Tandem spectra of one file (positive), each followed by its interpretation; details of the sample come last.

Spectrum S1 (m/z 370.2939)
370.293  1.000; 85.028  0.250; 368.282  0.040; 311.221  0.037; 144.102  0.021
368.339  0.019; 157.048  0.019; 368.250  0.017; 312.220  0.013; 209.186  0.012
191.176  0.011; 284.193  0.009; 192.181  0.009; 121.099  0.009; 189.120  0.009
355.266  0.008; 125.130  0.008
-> Level 3: CAR 14:1 | C21H39NO4 | [M+H]+. Double-bond position and branching are not determined. Eluted at 6.2 min.
Peak formulas, by exact mass: 85.028 C4H5O2+ | 144.102 C7H14NO2+ | 157.048 C7H9O4+ | 311.221 C18H31O4+ (loss of C3H9N) | 370.293 C21H40NO4+ precursor

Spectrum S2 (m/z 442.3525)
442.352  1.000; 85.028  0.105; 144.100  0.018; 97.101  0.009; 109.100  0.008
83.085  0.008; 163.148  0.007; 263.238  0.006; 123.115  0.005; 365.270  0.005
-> [M+H]+ of CAR 18:1;O, C25H47NO5 (rule-based lipid annotation). The places of the oxygens and of any double bond are not determined. Eluted at 5.8 min.
Peak formulas, by exact mass: 83.085 C6H11+ | 85.028 C4H5O2+ | 97.101 C7H13+ | 109.100 C8H13+ | 163.148 C12H19+ | 442.352 C25H48NO5+ precursor

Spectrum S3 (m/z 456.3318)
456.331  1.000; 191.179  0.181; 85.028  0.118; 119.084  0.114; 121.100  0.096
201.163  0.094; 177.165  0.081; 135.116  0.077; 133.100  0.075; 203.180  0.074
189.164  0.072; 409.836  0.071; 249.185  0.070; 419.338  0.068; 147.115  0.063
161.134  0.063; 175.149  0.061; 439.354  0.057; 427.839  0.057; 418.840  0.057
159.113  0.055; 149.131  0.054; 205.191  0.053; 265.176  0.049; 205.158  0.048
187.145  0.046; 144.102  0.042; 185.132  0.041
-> acylcarnitine; CAR 18:2;O2; C25H45NO6; [M+H]+. Eluted at 6.2 min.
Peak formulas, by exact mass: 85.028 C4H5O2+ | 119.084 C9H11+ | 121.100 C9H13+ | 133.100 C10H13+ | 135.116 C10H15+ | 144.102 C7H14NO2+ | 147.115 C11H15+ | 149.131 C11H17+ | 185.132 C14H17+ | 189.164 C14H21+ | 191.179 C14H23+ | 201.163 C15H21+ | 205.158 C14H21O+ | 249.185 C16H25O2+ | 456.331 C25H46NO6+ precursor

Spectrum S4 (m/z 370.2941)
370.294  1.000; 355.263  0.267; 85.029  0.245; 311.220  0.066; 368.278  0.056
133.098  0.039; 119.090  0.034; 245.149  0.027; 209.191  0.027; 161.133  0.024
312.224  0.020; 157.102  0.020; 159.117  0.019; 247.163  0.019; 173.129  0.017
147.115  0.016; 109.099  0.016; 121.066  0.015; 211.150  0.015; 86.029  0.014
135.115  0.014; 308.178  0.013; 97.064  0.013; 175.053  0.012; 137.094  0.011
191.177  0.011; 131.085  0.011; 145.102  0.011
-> Lipid: CAR 14:1 (C21H39NO4, [M+H]+). Eluted at 6.2 min.
Peak formulas, by exact mass: 97.064 C6H9O+ | 131.085 C10H11+ | 311.220 C18H31O4+ (loss of C3H9N) | 370.294 C21H40NO4+ precursor

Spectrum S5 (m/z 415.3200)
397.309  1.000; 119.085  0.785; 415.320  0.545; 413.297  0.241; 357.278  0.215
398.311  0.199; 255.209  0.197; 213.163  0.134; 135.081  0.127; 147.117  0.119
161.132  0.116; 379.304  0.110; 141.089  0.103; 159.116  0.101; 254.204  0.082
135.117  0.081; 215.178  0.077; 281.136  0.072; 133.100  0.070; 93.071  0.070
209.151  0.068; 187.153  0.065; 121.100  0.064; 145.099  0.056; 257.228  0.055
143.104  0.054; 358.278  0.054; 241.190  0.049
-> Composition C27H43O3+; not identified further. Eluted at 5.6 min.
Peak formulas, by exact mass: 119.085 C9H11+ | 121.100 C9H13+ | 133.100 C10H13+ | 135.117 C10H15+ | 141.089 C8H13O2+ | 147.117 C11H15+ | 159.116 C12H15+ | 161.132 C12H17+ | 213.163 C16H21+ | 215.178 C16H23+ | 255.209 C19H27+ | 357.278 C24H37O2+ (loss of C3H6O) | 397.309 C27H41O2+ (loss of H2O) | 415.320 C27H43O3+ precursor

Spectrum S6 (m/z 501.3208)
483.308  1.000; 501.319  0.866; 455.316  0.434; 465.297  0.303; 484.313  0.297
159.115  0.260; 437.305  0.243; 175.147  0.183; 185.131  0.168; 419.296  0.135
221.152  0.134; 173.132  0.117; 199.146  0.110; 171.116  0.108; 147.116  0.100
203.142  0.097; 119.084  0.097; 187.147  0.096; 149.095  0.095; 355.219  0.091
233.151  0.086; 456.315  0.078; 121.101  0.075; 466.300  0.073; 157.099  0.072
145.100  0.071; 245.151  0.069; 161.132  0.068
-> Composition C30H45O6+; not identified further. Eluted at 5.9 min.
Peak formulas, by exact mass: 121.101 C9H13+ | 145.100 C11H13+ | 147.116 C11H15+ | 149.095 C10H13O+ | 159.115 C12H15+ | 161.132 C12H17+ | 171.116 C13H15+ | 173.132 C13H17+ | 175.147 C13H19+ | 185.131 C14H17+ | 187.147 C14H19+ | 199.146 C15H19+ | 203.142 C14H19O+ | 221.152 C14H21O2+ | 245.151 C16H21O2+ | 465.297 C30H41O4+ (loss of 2 H2O) | 483.308 C30H43O5+ (loss of H2O) | 501.319 C30H45O6+ precursor

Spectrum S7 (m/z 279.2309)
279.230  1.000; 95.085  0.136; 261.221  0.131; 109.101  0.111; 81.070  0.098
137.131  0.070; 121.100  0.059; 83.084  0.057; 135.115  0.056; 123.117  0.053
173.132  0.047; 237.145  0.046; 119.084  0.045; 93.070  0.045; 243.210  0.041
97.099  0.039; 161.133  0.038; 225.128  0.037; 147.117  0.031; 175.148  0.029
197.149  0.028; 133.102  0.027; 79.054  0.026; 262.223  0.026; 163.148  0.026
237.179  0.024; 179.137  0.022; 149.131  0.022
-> Composition C18H31O2+; not identified further. Eluted at 5.8 min.
Peak formulas, by exact mass: 79.054 C6H7+ | 81.070 C6H9+ | 83.084 C6H11+ | 93.070 C7H9+ | 95.085 C7H11+ | 109.101 C8H13+ | 119.084 C9H11+ | 121.100 C9H13+ | 123.117 C9H15+ | 135.115 C10H15+ | 137.131 C10H17+ | 149.131 C11H17+ | 163.148 C12H19+ | 175.148 C13H19+ | 243.210 C18H27+ (loss of 2 H2O) | 261.221 C18H29O+ (loss of H2O) | 279.230 C18H31O2+ precursor

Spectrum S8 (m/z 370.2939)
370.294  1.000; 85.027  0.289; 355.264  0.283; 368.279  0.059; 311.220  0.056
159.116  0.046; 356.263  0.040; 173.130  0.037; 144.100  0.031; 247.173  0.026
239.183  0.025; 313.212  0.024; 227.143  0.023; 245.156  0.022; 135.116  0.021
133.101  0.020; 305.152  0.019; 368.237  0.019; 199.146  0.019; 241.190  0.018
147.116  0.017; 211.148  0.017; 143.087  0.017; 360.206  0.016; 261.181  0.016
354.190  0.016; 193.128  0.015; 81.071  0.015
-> Fragments are those of a acylcarnitine. Mass fits CAR 14:1, C21H39NO4, as [M+H]+. Eluted at 6.1 min.
Peak formulas, by exact mass: 85.027 C4H5O2+ | 133.101 C10H13+ | 135.116 C10H15+ | 144.100 C7H14NO2+ | 147.116 C11H15+ | 159.116 C12H15+ | 199.146 C15H19+ | 311.220 C18H31O4+ (loss of C3H9N) | 370.294 C21H40NO4+ precursor

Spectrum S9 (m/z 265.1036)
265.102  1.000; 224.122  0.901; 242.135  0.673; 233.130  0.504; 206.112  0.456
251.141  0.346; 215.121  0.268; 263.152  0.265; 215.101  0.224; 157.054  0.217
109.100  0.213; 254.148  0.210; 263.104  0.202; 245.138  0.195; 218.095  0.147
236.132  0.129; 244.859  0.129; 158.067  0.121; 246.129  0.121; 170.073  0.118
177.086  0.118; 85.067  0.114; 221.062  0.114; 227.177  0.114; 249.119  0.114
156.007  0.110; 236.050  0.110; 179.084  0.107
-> Unknown. Eluted at 5.0 min.

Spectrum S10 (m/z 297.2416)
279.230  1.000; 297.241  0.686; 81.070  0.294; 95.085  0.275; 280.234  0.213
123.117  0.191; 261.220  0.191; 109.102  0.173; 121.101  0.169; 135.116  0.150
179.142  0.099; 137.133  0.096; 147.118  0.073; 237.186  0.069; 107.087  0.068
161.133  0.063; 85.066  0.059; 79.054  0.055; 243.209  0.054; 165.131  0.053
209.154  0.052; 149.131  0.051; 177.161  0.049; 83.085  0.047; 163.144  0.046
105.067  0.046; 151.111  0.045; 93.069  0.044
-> Composition C18H33O3+; not identified further. Eluted at 5.8 min.
Peak formulas, by exact mass: 79.054 C6H7+ | 81.070 C6H9+ | 83.085 C6H11+ | 93.069 C7H9+ | 95.085 C7H11+ | 109.102 C8H13+ | 121.101 C9H13+ | 123.117 C9H15+ | 135.116 C10H15+ | 149.131 C11H17+ | 151.111 C10H15O+ | 179.142 C12H19O+ | 243.209 C18H27+ (loss of 3 H2O) | 261.220 C18H29O+ (loss of 2 H2O) | 279.230 C18H31O2+ (loss of H2O) | 297.241 C18H33O3+ precursor

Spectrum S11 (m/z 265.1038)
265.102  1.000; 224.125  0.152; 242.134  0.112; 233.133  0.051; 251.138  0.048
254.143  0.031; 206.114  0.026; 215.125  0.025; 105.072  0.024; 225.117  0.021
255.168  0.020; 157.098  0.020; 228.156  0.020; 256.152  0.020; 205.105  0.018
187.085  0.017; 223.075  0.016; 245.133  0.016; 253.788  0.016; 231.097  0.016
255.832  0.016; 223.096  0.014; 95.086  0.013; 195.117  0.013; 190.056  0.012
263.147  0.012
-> No annotation. Eluted at 5.0 min.

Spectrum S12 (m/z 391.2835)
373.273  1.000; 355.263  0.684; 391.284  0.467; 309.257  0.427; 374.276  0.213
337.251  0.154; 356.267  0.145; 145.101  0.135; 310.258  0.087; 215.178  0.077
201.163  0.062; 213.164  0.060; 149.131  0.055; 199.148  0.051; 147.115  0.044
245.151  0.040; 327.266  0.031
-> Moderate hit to 12-Ketolithocholic acid, CC(CCC(=O)O)C1CCC2C3CCC4CC(O)CCC4(C)C3CC(=O)C12C; C24H38O4 as [M+H]+. The formula is firmer than the structure. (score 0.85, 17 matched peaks). Eluted at 6.0 min.
Peak formulas, by exact mass: 145.101 C11H13+ | 149.131 C11H17+ | 199.148 C15H19+ | 201.163 C15H21+ | 213.164 C16H21+ | 215.178 C16H23+ | 309.257 C23H33+ (loss of CH6O4) | 327.266 C23H35O+ (loss of CH2O2 + H2O) | 337.251 C24H33O+ (loss of 3 H2O) | 355.263 C24H35O2+ (loss of 2 H2O) | 373.273 C24H37O3+ (loss of H2O) | 391.284 C24H39O4+ precursor

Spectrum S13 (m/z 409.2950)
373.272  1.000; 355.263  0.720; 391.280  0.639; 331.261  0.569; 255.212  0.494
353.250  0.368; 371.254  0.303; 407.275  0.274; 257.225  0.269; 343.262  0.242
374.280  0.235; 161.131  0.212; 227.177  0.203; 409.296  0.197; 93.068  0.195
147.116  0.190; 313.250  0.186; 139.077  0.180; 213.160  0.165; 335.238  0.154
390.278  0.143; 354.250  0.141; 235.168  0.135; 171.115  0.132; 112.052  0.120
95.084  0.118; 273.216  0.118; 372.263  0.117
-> Composition C24H41O5+; not identified further. Eluted at 5.3 min.
Peak formulas, by exact mass: 95.084 C7H11+ | 147.116 C11H15+ | 235.168 C15H23O2+ | 257.225 C19H29+ | 313.250 C22H33O+ (loss of C2H8O4) | 331.261 C22H35O2+ (loss of C2H6O3) | 343.262 C23H35O2+ (loss of CH6O3) | 355.263 C24H35O2+ (loss of 3 H2O) | 372.263 C24H36O3+• | 373.272 C24H37O3+ (loss of 2 H2O) | 374.280 C24H38O3+• | 409.296 C24H41O5+ precursor
Possible structures for C24H40O5 [M+H]+ (probability): Muricholic acid, CC(CCC(=O)O)C1CCC2C3C(O)C(O)C4CC(O)CCC4(C)C3CCC12C 7% | CC(CCC(=O)O)C1CC(O)C2C3CCC4CC(O)CCC4(C)C3C(O)CC12C 4% | 3alpha,12alpha,16alpha-Trihydroxy-5beta-cholan-24-oic Acid, CC(CCC(=O)O)C1C(O)CC2C3CCC4CC(O)CCC4(C)C3CC(O)C21C 3% | something else 86%

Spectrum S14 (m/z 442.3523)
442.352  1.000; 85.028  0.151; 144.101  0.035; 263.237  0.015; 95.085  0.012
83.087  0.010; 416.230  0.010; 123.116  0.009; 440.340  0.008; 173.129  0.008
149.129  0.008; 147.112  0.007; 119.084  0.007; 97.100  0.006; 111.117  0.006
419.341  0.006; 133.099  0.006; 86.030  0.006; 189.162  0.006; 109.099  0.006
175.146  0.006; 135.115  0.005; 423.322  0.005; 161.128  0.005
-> Level 3: CAR 18:1;O | C25H47NO5 | [M+H]+. Eluted at 5.8 min.
Peak formulas, by exact mass: 85.028 C4H5O2+ | 95.085 C7H11+ | 97.100 C7H13+ | 119.084 C9H11+ | 123.116 C9H15+ | 144.101 C7H14NO2+ | 442.352 C25H48NO5+ precursor

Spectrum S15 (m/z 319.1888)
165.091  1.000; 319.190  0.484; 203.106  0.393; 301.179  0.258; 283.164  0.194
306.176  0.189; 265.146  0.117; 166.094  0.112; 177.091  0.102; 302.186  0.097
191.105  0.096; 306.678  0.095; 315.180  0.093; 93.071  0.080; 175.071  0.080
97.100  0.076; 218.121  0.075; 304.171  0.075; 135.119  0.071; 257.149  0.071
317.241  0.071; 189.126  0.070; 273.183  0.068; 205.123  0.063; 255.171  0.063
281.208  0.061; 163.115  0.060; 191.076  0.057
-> Composition C19H27O4+; not identified further. Eluted at 5.2 min.
Peak formulas, by exact mass: 97.100 C7H13+ | 165.091 C10H13O2+ | 177.091 C11H13O2+ | 189.126 C13H17O+ | 203.106 C13H15O2+ | 273.183 C18H25O2+ (loss of CH2O2) | 301.179 C19H25O3+ (loss of H2O) | 319.190 C19H27O4+ precursor

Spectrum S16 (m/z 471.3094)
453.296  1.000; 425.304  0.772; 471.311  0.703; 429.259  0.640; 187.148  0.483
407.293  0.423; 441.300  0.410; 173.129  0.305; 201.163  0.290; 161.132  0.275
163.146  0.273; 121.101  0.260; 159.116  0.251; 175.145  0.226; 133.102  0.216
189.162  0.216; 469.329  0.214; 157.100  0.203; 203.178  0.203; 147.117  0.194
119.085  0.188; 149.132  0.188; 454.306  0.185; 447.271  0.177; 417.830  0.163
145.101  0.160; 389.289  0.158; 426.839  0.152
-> Composition C29H43O5+; not identified further. Eluted at 4.8 min.
Peak formulas, by exact mass: 119.085 C9H11+ | 121.101 C9H13+ | 133.102 C10H13+ | 145.101 C11H13+ | 147.117 C11H15+ | 149.132 C11H17+ | 157.100 C12H13+ | 159.116 C12H15+ | 161.132 C12H17+ | 187.148 C14H19+ | 189.162 C14H21+ | 201.163 C15H21+ | 203.178 C15H23+ | 407.293 C28H39O2+ (loss of CH2O2 + H2O) | 425.304 C28H41O3+ (loss of CH2O2) | 429.259 C26H37O5+ (loss of C3H6) | 441.300 C28H41O4+ (loss of CH2O) | 453.296 C29H41O4+ (loss of H2O) | 454.306 C29H42O4+• | 471.311 C29H43O5+ precursor

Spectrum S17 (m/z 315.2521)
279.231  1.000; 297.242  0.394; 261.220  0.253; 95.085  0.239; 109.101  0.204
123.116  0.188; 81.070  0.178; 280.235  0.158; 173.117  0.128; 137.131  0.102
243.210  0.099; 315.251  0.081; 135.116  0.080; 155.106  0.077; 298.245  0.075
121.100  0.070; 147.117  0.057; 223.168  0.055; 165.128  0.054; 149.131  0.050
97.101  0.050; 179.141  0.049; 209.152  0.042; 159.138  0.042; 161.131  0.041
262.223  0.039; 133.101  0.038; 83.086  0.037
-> Level 3: related to FA 18:2;O, with +H2O (+18.0106 Da). That gives C18H35O4+. Treat the relationship as a lead only. Eluted at 5.8 min.
Peak formulas, by exact mass: 81.070 C6H9+ | 83.086 C6H11+ | 95.085 C7H11+ | 97.101 C7H13+ | 109.101 C8H13+ | 121.100 C9H13+ | 123.116 C9H15+ | 133.101 C10H13+ | 135.116 C10H15+ | 137.131 C10H17+ | 147.117 C11H15+ | 149.131 C11H17+ | 161.131 C12H17+ | 243.210 C18H27+ (loss of H8O4) | 261.220 C18H29O+ (loss of 3 H2O) | 279.231 C18H31O2+ (loss of 2 H2O) | 297.242 C18H33O3+ (loss of H2O) | 315.251 C18H35O4+ precursor

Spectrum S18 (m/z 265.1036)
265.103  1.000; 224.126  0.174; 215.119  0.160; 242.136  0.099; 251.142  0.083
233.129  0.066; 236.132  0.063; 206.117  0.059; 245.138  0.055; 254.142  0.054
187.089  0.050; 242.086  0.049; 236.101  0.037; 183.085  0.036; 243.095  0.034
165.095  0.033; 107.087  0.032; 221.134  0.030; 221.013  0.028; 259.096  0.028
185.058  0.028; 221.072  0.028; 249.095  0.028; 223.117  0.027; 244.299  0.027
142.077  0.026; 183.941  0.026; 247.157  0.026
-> Unassigned. Eluted at 5.0 min.

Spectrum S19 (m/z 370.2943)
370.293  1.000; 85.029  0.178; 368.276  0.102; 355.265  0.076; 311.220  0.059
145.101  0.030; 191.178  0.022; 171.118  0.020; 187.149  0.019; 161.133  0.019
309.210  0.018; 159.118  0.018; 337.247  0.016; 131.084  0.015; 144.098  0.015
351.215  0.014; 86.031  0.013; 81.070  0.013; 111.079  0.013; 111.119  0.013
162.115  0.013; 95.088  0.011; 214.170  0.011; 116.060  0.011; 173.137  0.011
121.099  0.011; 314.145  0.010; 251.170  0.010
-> Composition C21H40NO4+; not identified further. Eluted at 6.2 min.
Peak formulas, by exact mass: 81.070 C6H9+ | 85.029 C4H5O2+ | 145.101 C11H13+ | 191.178 C14H23+ | 311.220 C18H31O4+ (loss of C3H9N) | 370.293 C21H40NO4+ precursor

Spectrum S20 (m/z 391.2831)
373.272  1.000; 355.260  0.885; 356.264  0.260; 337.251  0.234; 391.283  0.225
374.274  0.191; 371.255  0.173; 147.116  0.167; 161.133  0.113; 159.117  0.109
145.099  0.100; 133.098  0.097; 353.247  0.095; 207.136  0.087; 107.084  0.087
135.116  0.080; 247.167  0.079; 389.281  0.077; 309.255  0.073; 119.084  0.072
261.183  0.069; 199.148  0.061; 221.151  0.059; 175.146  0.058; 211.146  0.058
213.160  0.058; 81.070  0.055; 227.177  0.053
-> Composition C24H39O4+; not identified further. Likely class: Steroids and steroid derivatives. Eluted at 4.5 min.
Peak formulas, by exact mass: 107.084 C8H11+ | 119.084 C9H11+ | 135.116 C10H15+ | 147.116 C11H15+ | 159.117 C12H15+ | 161.133 C12H17+ | 199.148 C15H19+ | 211.146 C16H19+ | 247.167 C16H23O2+ | 261.183 C17H25O2+ | 337.251 C24H33O+ (loss of 3 H2O) | 355.260 C24H35O2+ (loss of 2 H2O) | 373.272 C24H37O3+ (loss of H2O)

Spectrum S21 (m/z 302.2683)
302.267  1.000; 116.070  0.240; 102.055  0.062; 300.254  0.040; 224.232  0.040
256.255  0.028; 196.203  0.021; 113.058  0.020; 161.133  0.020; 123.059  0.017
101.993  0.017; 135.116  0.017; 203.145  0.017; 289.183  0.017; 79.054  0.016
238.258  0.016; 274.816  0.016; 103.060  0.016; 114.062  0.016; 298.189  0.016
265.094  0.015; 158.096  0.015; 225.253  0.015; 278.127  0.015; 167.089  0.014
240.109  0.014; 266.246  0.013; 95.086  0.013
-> Composition C17H36NO3+; not identified further. Eluted at 6.0 min.
Peak formulas, by exact mass: 79.054 C6H7+ | 95.086 C7H11+ | 102.055 C4H8NO2+ | 116.070 C5H10NO2+ | 135.116 C10H15+ | 161.133 C12H17+ | 266.246 C17H32NO+ (loss of 2 H2O) | 302.267 C17H36NO3+ precursor
Possible structures (probability): 2-tetradecyloxirane-2-carboxylic acid, CCCCCCCCCCCCCCC1(C(=O)O)CO1 as [M+NH4]+ 7% | 2-dodecylpiperidine-3,4,5-triol, CCCCCCCCCCCCC1NCC(O)C(O)C1O as [M+H]+ 3% | something else 90%

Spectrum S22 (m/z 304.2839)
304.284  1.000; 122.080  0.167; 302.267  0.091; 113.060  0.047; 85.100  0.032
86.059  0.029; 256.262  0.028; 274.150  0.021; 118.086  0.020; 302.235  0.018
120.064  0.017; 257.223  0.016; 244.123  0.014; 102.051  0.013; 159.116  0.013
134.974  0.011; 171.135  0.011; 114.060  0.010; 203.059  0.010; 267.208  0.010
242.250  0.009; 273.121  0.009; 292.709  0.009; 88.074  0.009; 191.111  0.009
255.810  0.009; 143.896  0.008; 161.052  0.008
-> Composition C17H38NO3+; not identified further. Eluted at 5.7 min.
Peak formulas, by exact mass: 85.100 C6H13+ | 86.059 C4H8NO+ | 113.060 C6H9O2+ | 118.086 C5H12NO2+ | 120.064 C4H10NO3+ | 122.080 C4H12NO3+ | 256.262 C16H34NO+ (loss of CH4O2) | 304.284 C17H38NO3+ precursor

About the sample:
Source: Mus musculus
MS platform: maXis
Study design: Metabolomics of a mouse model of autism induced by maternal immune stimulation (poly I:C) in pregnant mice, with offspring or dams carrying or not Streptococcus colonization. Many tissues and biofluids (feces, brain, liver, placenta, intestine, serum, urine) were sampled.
Sample metadata: treatment: saline, Streptococcus; material: feces
Project: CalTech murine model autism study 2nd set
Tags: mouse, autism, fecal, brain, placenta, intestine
